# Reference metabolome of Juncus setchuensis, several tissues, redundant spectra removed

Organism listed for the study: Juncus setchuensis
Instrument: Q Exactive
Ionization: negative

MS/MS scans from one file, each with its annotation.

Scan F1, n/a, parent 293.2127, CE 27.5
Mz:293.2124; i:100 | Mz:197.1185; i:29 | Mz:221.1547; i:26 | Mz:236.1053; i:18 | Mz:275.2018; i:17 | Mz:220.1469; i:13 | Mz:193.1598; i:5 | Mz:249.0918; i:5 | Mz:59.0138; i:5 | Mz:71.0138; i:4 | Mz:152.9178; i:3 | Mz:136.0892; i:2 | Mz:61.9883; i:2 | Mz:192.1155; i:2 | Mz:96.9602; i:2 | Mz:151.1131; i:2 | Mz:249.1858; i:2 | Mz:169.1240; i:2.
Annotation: Ion formula C18H29O3-; adduct and structure open.
Annotated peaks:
- 293.2124 C18H29O3- precursor
- 275.2018 C18H27O2-
- 249.1858 C16H25O2-
- 221.1547 C14H21O2-
- 220.1469 C14H20O2-•
- 197.1185 C11H17O3-
- 193.1598 C13H21O-
- 169.1240 C10H17O2-
- 151.1131 C10H15O-
- 71.0138 C3H3O2-
- 59.0138 C2H3O2-

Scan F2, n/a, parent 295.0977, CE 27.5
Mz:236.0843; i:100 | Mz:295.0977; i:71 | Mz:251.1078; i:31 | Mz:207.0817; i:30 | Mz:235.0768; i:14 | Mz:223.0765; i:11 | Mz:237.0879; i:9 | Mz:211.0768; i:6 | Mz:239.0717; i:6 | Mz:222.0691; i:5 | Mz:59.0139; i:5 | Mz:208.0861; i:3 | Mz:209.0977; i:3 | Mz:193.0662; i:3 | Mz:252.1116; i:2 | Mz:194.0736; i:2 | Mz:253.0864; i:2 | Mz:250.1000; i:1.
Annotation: Ion formula C18H15O4-; adduct and structure open.
Annotated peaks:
- 295.0977 C18H15O4- precursor
- 251.1078 C17H15O2-
- 239.0717 C15H11O3-
- 236.0843 C16H12O2-•
- 235.0768 C16H11O2-
- 223.0765 C15H11O2-
- 211.0768 C14H11O2-
- 207.0817 C15H11O-
- 59.0139 C2H3O2-

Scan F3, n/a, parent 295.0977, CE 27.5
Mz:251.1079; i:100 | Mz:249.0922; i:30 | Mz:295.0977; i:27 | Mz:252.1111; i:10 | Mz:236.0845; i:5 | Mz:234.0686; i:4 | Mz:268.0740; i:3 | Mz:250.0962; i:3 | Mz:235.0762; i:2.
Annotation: Ion formula C18H15O4-; adduct and structure open.
Annotated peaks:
- 295.0977 C18H15O4- precursor
- 251.1079 C17H15O2-
- 249.0922 C17H13O2-

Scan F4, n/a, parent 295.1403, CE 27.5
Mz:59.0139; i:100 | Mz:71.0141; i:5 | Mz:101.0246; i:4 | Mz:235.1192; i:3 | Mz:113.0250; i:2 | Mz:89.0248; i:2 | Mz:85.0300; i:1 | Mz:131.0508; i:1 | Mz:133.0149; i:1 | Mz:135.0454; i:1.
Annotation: Ion formula C12H23O8-; adduct and structure open.
Annotated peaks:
- 71.0141 C3H3O2-
- 59.0139 C2H3O2-

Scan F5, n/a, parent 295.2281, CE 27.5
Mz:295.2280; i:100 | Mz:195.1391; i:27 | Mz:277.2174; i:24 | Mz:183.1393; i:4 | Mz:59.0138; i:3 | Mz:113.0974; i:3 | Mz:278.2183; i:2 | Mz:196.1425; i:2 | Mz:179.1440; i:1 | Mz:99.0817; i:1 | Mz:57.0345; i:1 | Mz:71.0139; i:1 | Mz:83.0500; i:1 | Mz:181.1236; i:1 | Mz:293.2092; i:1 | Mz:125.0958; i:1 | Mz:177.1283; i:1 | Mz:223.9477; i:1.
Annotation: Ion formula C18H31O3-; adduct and structure open. Class: Fatty Acyls.
Annotated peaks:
- 295.2280 C18H31O3- precursor
- 277.2174 C18H29O2-
- 195.1391 C12H19O2-
- 183.1393 C11H19O2-
- 179.1440 C12H19O-
- 113.0974 C7H13O-
- 59.0138 C2H3O2-
